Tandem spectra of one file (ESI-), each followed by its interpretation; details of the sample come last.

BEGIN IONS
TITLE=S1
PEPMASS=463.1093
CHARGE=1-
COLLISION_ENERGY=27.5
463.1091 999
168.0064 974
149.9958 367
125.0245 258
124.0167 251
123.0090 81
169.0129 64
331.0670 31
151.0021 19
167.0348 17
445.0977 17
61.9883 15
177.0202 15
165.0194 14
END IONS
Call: Likely formula C18H24O14 ([M-H]-, ion C18H23O14-). Likely class: Benzene and substituted derivatives. Confidence 0.99.
Annotated peaks: 463.1091: C18H23O14- (precursor); 168.0064: C7H4O5-•; 125.0245: C6H5O3-; 124.0167: C6H4O3-•

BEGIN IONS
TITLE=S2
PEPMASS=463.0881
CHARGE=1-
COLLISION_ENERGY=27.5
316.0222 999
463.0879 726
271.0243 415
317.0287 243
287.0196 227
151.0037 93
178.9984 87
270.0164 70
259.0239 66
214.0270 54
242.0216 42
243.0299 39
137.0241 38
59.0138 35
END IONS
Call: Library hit: Myricitrin; C21H20O12; [M-H]-; CC1OC(Oc2c(-c3cc(O)c(O)c(O)c3)oc3cc(O)cc(O)c3c2=O)C(O)C(O)C1O. Regioisomers cannot be ruled out by MS2. Class: Phenylpropanoids and polyketides > Flavonoids.
Annotated peaks: 463.0879: C21H19O12- (precursor); 316.0222: C15H8O8-•; 243.0299: C13H7O5-; 137.0241: C7H5O3-

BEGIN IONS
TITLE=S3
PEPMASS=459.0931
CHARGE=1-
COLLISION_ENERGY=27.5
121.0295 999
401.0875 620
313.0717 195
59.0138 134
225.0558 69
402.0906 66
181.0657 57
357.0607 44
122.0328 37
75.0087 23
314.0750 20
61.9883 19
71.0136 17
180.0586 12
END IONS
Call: Likely formula C22H20O11 ([M-H]-, ion C22H19O11-). Confidence 0.92.
Annotated peaks: 401.0875: C20H17O9- (loss of C2H2O2); 313.0717: C17H13O6- (loss of C5H6O5); 225.0558: C14H9O3-; 181.0657: C13H9O-; 121.0295: C7H5O2-; 59.0138: C2H3O2-

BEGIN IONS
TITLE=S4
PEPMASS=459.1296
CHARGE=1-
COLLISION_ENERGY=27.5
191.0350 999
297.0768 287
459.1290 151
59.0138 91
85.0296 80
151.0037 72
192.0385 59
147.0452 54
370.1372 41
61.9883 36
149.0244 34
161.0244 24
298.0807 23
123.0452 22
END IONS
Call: Likely formula C23H24O10 ([M-H]-, ion C23H23O10-). Likely class: Benzopyrans. Confidence 0.99.
Annotated peaks: 459.1290: C23H23O10- (precursor); 297.0768: C17H13O5- (loss of C6H10O5); 191.0350: C10H7O4-; 147.0452: C9H7O2-; 85.0296: C4H5O2-; 59.0138: C2H3O2-

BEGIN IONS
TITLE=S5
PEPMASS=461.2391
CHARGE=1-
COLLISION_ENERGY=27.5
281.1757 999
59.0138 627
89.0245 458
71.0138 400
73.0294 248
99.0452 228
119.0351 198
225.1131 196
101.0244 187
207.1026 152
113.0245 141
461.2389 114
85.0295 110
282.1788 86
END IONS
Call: Likely formula C22H38O10 ([M-H]-, ion C22H37O10-). Confidence 0.95.
Annotated peaks: 461.2389: C22H37O10- (precursor); 281.1757: C16H25O4- (loss of C6H12O6); 225.1131: C12H17O4-; 207.1026: C12H15O3-; 119.0351: C4H7O4-; 113.0245: C5H5O3-; 101.0244: C4H5O3-; 99.0452: C5H7O2-; 89.0245: C3H5O3-; 85.0295: C4H5O2-; 73.0294: C3H5O2-; 71.0138: C3H3O2-; 59.0138: C2H3O2-

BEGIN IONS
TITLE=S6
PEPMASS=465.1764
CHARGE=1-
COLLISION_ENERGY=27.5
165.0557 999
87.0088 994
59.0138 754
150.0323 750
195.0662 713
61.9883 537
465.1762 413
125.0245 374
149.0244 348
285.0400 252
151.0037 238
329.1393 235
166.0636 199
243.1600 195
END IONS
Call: The ion is C23H29O10-. Confidence 0.96.
Annotated peaks: 465.1762: C23H29O10- (precursor); 329.1393: C19H21O5- (loss of C4H8O5); 243.1600: C13H23O4-; 195.0662: C10H11O4-; 166.0636: C9H10O3-•; 165.0557: C9H9O3-; 150.0323: C8H6O3-•; 149.0244: C8H5O3-; 125.0245: C6H5O3-; 87.0088: C3H3O3-; 59.0138: C2H3O2-

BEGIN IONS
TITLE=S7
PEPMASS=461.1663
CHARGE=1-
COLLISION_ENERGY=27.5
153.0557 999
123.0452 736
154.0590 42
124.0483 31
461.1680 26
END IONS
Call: Likely formula C20H30O12 ([M-H]-, ion C20H29O12-). Likely class: Organooxygen compounds. Confidence 0.99.
Annotated peaks: 461.1680: C20H29O12- (precursor); 153.0557: C8H9O3-; 123.0452: C7H7O2-

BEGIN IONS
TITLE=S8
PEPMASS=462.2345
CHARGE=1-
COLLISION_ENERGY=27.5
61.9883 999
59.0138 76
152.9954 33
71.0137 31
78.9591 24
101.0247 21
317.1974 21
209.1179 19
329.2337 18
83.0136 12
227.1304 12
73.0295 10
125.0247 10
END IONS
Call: Formula only (level 4): ion C21H36NO10-; adduct uncertain.
Annotated peaks: 59.0138: C2H3O2-

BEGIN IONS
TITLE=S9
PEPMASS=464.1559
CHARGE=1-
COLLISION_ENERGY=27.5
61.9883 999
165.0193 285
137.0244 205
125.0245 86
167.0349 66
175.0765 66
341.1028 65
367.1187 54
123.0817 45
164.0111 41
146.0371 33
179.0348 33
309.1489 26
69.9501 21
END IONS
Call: Level 4: C22H26NO10-.
Annotated peaks: 367.1187: C21H19O6- (loss of CH7NO4); 341.1028: C19H17O6- (loss of C3H9NO4); 175.0765: C11H11O2-; 167.0349: C8H7O4-; 165.0193: C8H5O4-; 137.0244: C7H5O3-; 125.0245: C6H5O3-; 123.0817: C8H11O-

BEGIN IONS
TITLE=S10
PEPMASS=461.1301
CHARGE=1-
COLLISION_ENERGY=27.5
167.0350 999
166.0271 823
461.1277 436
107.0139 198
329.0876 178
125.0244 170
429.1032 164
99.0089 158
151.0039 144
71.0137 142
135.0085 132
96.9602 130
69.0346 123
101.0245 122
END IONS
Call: Likely formula C19H26O13 ([M-H]-, ion C19H25O13-). Confidence 1.00.
Candidates for C19H26O13 [M-H]-, with the chance of each: 0.44 saccharumoside D, COC(=O)c1cc(OC2OC(CO)C(O)C(O)C2OC2OCC(O)(CO)C2O)ccc1O; 0.56 other
Annotated peaks: 461.1277: C19H25O13- (precursor); 429.1032: C18H21O12- (loss of CH4O); 329.0876: C14H17O9- (loss of C5H8O4); 167.0350: C8H7O4-; 166.0271: C8H6O4-•; 125.0244: C6H5O3-; 101.0245: C4H5O3-; 99.0089: C4H3O3-; 71.0137: C3H3O2-; 69.0346: C4H5O-

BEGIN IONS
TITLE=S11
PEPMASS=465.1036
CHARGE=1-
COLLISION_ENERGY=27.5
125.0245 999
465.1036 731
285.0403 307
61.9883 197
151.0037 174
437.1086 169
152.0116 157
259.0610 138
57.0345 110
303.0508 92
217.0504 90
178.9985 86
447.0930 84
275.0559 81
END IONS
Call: The ion is C21H21O12-. Likely class: Flavonoids. Confidence 1.00.
Annotated peaks: 465.1036: C21H21O12- (precursor); 447.0930: C21H19O11- (loss of H2O); 437.1086: C20H21O11- (loss of CO); 303.0508: C15H11O7- (loss of C6H10O5); 285.0403: C15H9O6- (loss of C6H12O6); 275.0559: C14H11O6- (loss of C7H10O6); 259.0610: C14H11O5-; 217.0504: C12H9O4-; 152.0116: C7H4O4-•; 125.0245: C6H5O3-; 57.0345: C3H5O-

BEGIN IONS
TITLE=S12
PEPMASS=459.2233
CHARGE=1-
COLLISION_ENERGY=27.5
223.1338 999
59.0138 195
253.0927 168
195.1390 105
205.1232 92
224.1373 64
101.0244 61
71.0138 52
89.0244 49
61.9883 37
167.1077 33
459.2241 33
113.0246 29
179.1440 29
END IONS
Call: Likely formula C22H36O10 ([M-H]-, ion C22H35O10-). Confidence 0.86.
Annotated peaks: 459.2241: C22H35O10- (precursor); 253.0927: C9H17O8-; 223.1338: C13H19O3-; 205.1232: C13H17O2-; 195.1390: C12H19O2-; 101.0244: C4H5O3-; 89.0244: C3H5O3-; 71.0138: C3H3O2-; 59.0138: C2H3O2-

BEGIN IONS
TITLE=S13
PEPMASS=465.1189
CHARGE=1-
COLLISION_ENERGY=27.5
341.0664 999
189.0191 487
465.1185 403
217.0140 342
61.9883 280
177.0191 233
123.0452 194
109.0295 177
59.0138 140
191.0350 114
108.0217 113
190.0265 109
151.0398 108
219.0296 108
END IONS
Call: The ion is C25H21O9-. Confidence 0.99.
Annotated peaks: 465.1185: C25H21O9- (precursor); 341.0664: C18H13O7- (loss of C7H8O2); 219.0296: C11H7O5-; 191.0350: C10H7O4-; 190.0265: C10H6O4-•; 177.0191: C9H5O4-; 151.0398: C8H7O3-; 123.0452: C7H7O2-; 109.0295: C6H5O2-; 108.0217: C6H4O2-•; 59.0138: C2H3O2-

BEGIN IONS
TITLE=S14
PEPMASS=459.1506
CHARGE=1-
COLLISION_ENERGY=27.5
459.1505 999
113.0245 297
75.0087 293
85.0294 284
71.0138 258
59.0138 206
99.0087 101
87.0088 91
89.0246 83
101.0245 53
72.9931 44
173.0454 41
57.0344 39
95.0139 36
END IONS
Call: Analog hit: Rosarin | OCC1OC(OCC2OC(OCC=Cc3ccccc3)C(O)C(O)C2O)C(O)C1O | [M-H]- | delta +31.9898 | +O2. Formula C20H28O12, [M-H]-. The link is tentative.
Annotated peaks: 459.1505: C20H27O12- (precursor); 113.0245: C5H5O3-; 101.0245: C4H5O3-; 99.0087: C4H3O3-; 95.0139: C5H3O2-; 89.0246: C3H5O3-; 87.0088: C3H3O3-; 85.0294: C4H5O2-; 75.0087: C2H3O3-; 72.9931: C2HO3-; 71.0138: C3H3O2-; 59.0138: C2H3O2-; 57.0344: C3H5O-

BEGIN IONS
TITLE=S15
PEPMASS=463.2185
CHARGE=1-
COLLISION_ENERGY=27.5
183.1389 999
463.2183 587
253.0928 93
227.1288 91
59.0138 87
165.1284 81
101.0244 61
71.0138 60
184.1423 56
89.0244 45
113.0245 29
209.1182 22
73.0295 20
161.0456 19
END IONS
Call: Likely formula C21H36O11 ([M-H]-, ion C21H35O11-). Confidence 0.97.
Annotated peaks: 463.2183: C21H35O11- (precursor); 253.0928: C9H17O8-; 227.1288: C12H19O4-; 183.1389: C11H19O2-; 165.1284: C11H17O-; 101.0244: C4H5O3-; 89.0244: C3H5O3-; 71.0138: C3H3O2-; 59.0138: C2H3O2-

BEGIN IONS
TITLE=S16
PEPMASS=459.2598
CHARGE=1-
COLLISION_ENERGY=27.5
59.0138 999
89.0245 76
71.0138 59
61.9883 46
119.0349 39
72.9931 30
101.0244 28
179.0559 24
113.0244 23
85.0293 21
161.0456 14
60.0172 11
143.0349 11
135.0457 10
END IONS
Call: The ion is C23H39O9-. Confidence 0.93.
Annotated peaks: 89.0245: C3H5O3-; 71.0138: C3H3O2-; 59.0138: C2H3O2-

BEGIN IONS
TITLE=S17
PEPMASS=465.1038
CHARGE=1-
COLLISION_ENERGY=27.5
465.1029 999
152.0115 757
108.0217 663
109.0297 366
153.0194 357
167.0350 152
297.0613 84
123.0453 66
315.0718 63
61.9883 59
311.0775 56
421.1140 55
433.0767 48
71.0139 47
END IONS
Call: Likely formula C21H22O12 ([M-H]-, ion C21H21O12-). Likely class: Tannins. Confidence 0.99.
Candidates for C21H22O12 [M-H]-, with the chance of each: 0.30 COc1cc(C(=O)OCC2OC(Oc3ccc(O)c(C(=O)O)c3)C(O)C(O)C2O)ccc1O; 0.05 COc1cc(C(=O)O)ccc1OC1OC(COC(=O)c2cc(O)ccc2O)C(O)C(O)C1O; 0.65 other
Annotated peaks: 465.1029: C21H21O12- (precursor); 421.1140: C20H21O10- (loss of CO2); 315.0718: C13H15O9- (loss of C8H6O3); 311.0775: C14H15O8- (loss of C7H6O4); 297.0613: C13H13O8- (loss of C8H8O4); 167.0350: C8H7O4-; 153.0194: C7H5O4-; 152.0115: C7H4O4-•; 123.0453: C7H7O2-; 109.0297: C6H5O2-; 108.0217: C6H4O2-•; 71.0139: C3H3O2-

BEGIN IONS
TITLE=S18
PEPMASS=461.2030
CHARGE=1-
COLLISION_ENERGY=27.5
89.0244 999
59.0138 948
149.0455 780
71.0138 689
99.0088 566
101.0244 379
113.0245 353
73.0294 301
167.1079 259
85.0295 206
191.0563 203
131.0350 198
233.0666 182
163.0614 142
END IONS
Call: Likely formula C21H34O11 ([M-H]-, ion C21H33O11-). Confidence 0.97.
Annotated peaks: 233.0666: C9H13O7-; 191.0563: C7H11O6-; 167.1079: C10H15O2-; 163.0614: C6H11O5-; 149.0455: C5H9O5-; 131.0350: C5H7O4-; 113.0245: C5H5O3-; 101.0244: C4H5O3-; 99.0088: C4H3O3-; 89.0244: C3H5O3-; 85.0295: C4H5O2-; 73.0294: C3H5O2-; 71.0138: C3H3O2-; 59.0138: C2H3O2-

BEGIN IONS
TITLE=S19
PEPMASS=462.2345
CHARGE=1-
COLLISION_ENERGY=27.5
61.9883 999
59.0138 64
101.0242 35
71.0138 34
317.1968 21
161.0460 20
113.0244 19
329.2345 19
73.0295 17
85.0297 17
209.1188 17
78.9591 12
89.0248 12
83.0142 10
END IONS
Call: The ion is best explained as C21H36NO10-.
Annotated peaks: 59.0138: C2H3O2-

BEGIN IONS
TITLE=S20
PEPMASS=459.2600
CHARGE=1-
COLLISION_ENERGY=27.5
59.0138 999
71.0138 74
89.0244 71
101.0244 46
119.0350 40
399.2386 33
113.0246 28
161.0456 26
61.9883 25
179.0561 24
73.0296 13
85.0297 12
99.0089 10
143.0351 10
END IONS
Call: The ion is C23H39O9-. Confidence 0.93.
Annotated peaks: 119.0350: C4H7O4-; 101.0244: C4H5O3-; 89.0244: C3H5O3-; 71.0138: C3H3O2-; 59.0138: C2H3O2-

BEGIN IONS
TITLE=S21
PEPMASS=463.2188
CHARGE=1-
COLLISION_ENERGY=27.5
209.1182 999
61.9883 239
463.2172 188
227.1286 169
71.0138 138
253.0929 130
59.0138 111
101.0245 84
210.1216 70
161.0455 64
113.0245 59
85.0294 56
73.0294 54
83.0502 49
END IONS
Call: The ion is C21H35O11-. Confidence 0.98.
Annotated peaks: 463.2172: C21H35O11- (precursor); 253.0929: C9H17O8-; 227.1286: C12H19O4-; 209.1182: C12H17O3-; 161.0455: C6H9O5-; 113.0245: C5H5O3-; 101.0245: C4H5O3-; 85.0294: C4H5O2-; 83.0502: C5H7O-; 73.0294: C3H5O2-; 71.0138: C3H3O2-; 59.0138: C2H3O2-

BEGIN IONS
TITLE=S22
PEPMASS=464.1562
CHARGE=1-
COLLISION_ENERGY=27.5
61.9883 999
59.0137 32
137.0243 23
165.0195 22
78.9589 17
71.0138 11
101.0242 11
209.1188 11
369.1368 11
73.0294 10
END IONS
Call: The ion is best explained as C22H26NO10-.

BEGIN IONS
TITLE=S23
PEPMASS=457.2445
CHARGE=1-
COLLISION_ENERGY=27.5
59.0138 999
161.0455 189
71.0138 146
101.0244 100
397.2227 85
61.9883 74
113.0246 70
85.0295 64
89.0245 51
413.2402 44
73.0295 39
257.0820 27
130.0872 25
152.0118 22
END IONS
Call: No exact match. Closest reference: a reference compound, CC1=CC2C(CC1OC1OC(CO)C(O)C(O)C1O)C(C)CC(=O)C2C(C)C ([M+HCOO]- 443.2287), shifted by +14.0157 (+CH2). Formula C22H36O7, [M+HCOO]-. Probably one more CH2 (methylated form or homolog); the site is not known. Treat the relationship as a lead only.
Annotated peaks: 397.2227: C21H33O7- (loss of C2H4O2); 161.0455: C6H9O5-; 113.0246: C5H5O3-; 101.0244: C4H5O3-; 89.0245: C3H5O3-; 85.0295: C4H5O2-; 73.0295: C3H5O2-; 71.0138: C3H3O2-; 59.0138: C2H3O2-

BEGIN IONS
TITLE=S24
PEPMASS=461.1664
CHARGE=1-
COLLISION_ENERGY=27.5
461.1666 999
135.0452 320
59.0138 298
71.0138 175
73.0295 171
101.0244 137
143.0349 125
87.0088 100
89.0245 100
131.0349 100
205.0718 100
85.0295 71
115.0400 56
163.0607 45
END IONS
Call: [M-H]- of Forsythoside E (C20H30O12); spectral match. CC1OC(OCC2OC(OCCc3ccc(O)c(O)c3)C(O)C(O)C2O)C(O)C(O)C1O Isomers are not excluded. (Organooxygen compounds).
Annotated peaks: 461.1666: C20H29O12- (precursor); 205.0718: C8H13O6-; 163.0607: C6H11O5-; 143.0349: C6H7O4-; 135.0452: C8H7O2-; 131.0349: C5H7O4-; 115.0400: C5H7O3-; 101.0244: C4H5O3-; 89.0245: C3H5O3-; 87.0088: C3H3O3-; 85.0295: C4H5O2-; 73.0295: C3H5O2-; 71.0138: C3H3O2-; 59.0138: C2H3O2-

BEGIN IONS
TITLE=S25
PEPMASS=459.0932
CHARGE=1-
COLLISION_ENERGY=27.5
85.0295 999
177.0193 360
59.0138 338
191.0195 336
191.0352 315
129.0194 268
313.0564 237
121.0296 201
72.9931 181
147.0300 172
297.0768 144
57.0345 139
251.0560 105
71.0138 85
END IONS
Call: Likely formula C22H20O11 ([M-H]-, ion C22H19O11-). Confidence 0.96.
Annotated peaks: 313.0564: C13H13O9- (loss of C9H6O2); 297.0768: C17H13O5- (loss of C5H6O6); 251.0560: C12H11O6-; 191.0352: C10H7O4-; 191.0195: C6H7O7-; 177.0193: C9H5O4-; 147.0300: C5H7O5-; 129.0194: C5H5O4-; 121.0296: C7H5O2-; 85.0295: C4H5O2-; 72.9931: C2HO3-; 71.0138: C3H3O2-; 59.0138: C2H3O2-; 57.0345: C3H5O-

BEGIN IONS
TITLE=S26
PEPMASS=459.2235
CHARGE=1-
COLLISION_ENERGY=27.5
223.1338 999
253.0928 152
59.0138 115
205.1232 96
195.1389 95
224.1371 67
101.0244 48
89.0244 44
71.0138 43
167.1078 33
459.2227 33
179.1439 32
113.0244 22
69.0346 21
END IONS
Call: Likely formula C22H36O10 ([M-H]-, ion C22H35O10-). Confidence 0.86.
Annotated peaks: 459.2227: C22H35O10- (precursor); 253.0928: C9H17O8-; 223.1338: C13H19O3-; 205.1232: C13H17O2-; 195.1389: C12H19O2-; 101.0244: C4H5O3-; 89.0244: C3H5O3-; 71.0138: C3H3O2-; 59.0138: C2H3O2-

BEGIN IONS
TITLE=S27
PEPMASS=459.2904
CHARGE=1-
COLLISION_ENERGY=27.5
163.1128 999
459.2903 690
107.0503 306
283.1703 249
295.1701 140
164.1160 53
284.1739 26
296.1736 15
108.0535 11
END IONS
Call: Likely formula C31H40O3 ([M-H]-, ion C31H39O3-). Likely class: Benzene and substituted derivatives. Confidence 1.00.
Candidates for C31H40O3 [M-H]-, with the chance of each: 0.48 Cc1cc(Cc2cc(C)cc(C(C)(C)C)c2O)c(O)c(Cc2cc(C)cc(C(C)(C)C)c2O)c1; 0.05 CCCCc1cc(C)cc(Cc2cc(C)cc(Cc3cc(C)cc(CCCC)c3O)c2O)c1O; 0.47 other
Annotated peaks: 459.2903: C31H39O3- (precursor); 295.1701: C20H23O2- (loss of C11H16O); 283.1703: C19H23O2- (loss of C12H16O); 163.1128: C11H15O-; 107.0503: C7H7O-

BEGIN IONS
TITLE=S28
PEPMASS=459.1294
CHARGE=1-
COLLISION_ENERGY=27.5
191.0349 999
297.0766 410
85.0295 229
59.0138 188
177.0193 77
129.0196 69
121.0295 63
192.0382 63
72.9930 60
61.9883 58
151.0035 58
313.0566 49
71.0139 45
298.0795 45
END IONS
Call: Likely formula C23H24O10 ([M-H]-, ion C23H23O10-). Likely class: Benzopyrans. Confidence 0.97.
Annotated peaks: 313.0566: C13H13O9- (loss of C10H10O); 297.0766: C17H13O5- (loss of C6H10O5); 191.0349: C10H7O4-; 177.0193: C9H5O4-; 129.0196: C5H5O4-; 121.0295: C7H5O2-; 85.0295: C4H5O2-; 72.9930: C2HO3-; 71.0139: C3H3O2-; 59.0138: C2H3O2-

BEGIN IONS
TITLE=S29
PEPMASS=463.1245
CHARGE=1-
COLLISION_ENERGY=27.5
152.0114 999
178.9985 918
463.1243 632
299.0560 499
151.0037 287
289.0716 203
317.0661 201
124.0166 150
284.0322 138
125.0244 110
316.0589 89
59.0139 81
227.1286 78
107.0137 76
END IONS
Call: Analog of Engeletin (CC1OC(OC2C(=O)c3c(O)cc(O)cc3OC2c2ccc(O)cc2)C(O)C(O)C1O); mass difference +30.0106, +CH2O. Ion C22H23O11-, neutral C22H24O11. The scaffold is a hypothesis.
Annotated peaks: 463.1243: C22H23O11- (precursor); 317.0661: C16H13O7- (loss of C6H10O4); 299.0560: C16H11O6- (loss of C6H12O5); 289.0716: C15H13O6- (loss of C7H10O5); 152.0114: C7H4O4-•; 125.0244: C6H5O3-; 124.0166: C6H4O3-•; 59.0139: C2H3O2-

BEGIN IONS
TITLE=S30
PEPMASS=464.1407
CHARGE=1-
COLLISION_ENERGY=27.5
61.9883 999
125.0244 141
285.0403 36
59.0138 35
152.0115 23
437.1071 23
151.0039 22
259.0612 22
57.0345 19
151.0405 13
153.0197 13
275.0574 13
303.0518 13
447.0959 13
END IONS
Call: Precursor ion composition C18H26NO13-; no structure assigned.
Annotated peaks: 125.0244: C6H5O3-

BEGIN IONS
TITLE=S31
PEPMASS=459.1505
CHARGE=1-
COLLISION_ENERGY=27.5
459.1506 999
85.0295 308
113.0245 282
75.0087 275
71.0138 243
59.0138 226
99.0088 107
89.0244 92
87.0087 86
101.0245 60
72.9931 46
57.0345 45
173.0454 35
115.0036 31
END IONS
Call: Likely formula C20H28O12 ([M-H]-, ion C20H27O12-). Likely class: Organooxygen compounds. Confidence 0.99.
Annotated peaks: 459.1506: C20H27O12- (precursor); 173.0454: C7H9O5-; 115.0036: C4H3O4-; 113.0245: C5H5O3-; 101.0245: C4H5O3-; 99.0088: C4H3O3-; 89.0244: C3H5O3-; 87.0087: C3H3O3-; 85.0295: C4H5O2-; 75.0087: C2H3O3-; 72.9931: C2HO3-; 71.0138: C3H3O2-; 59.0138: C2H3O2-; 57.0345: C3H5O-

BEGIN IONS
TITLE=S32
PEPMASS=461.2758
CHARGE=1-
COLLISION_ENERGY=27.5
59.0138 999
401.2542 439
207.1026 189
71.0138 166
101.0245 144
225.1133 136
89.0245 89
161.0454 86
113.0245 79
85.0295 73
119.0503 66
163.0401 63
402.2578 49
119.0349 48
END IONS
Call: Tentative composition C23H41O9-. Confidence 0.83.
Annotated peaks: 401.2542: C21H37O7- (loss of C2H4O2); 225.1133: C12H17O4-; 207.1026: C12H15O3-; 163.0401: C9H7O3-; 161.0454: C6H9O5-; 119.0503: C8H7O-; 119.0349: C4H7O4-; 113.0245: C5H5O3-; 101.0245: C4H5O3-; 89.0245: C3H5O3-; 85.0295: C4H5O2-; 71.0138: C3H3O2-; 59.0138: C2H3O2-

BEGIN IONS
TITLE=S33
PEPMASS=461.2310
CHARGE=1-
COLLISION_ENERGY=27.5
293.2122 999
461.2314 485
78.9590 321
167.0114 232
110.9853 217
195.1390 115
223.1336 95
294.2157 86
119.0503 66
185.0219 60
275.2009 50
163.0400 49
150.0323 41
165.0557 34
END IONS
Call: The ion is C22H38O8P-. Likely class: Glycerophospholipids. Confidence 0.95.
Annotated peaks: 461.2314: C22H38O8P- (precursor); 293.2122: C18H29O3- (loss of C4H9O5P); 223.1336: C13H19O3-; 195.1390: C12H19O2-; 185.0219: C4H10O6P-; 167.0114: C4H8O5P-; 163.0400: C9H7O3-; 119.0503: C8H7O-; 110.9853: CH4O4P-; 78.9590: O3P-

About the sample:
Study organism: Saraca dives
Acquired on: Q Exactive
Title: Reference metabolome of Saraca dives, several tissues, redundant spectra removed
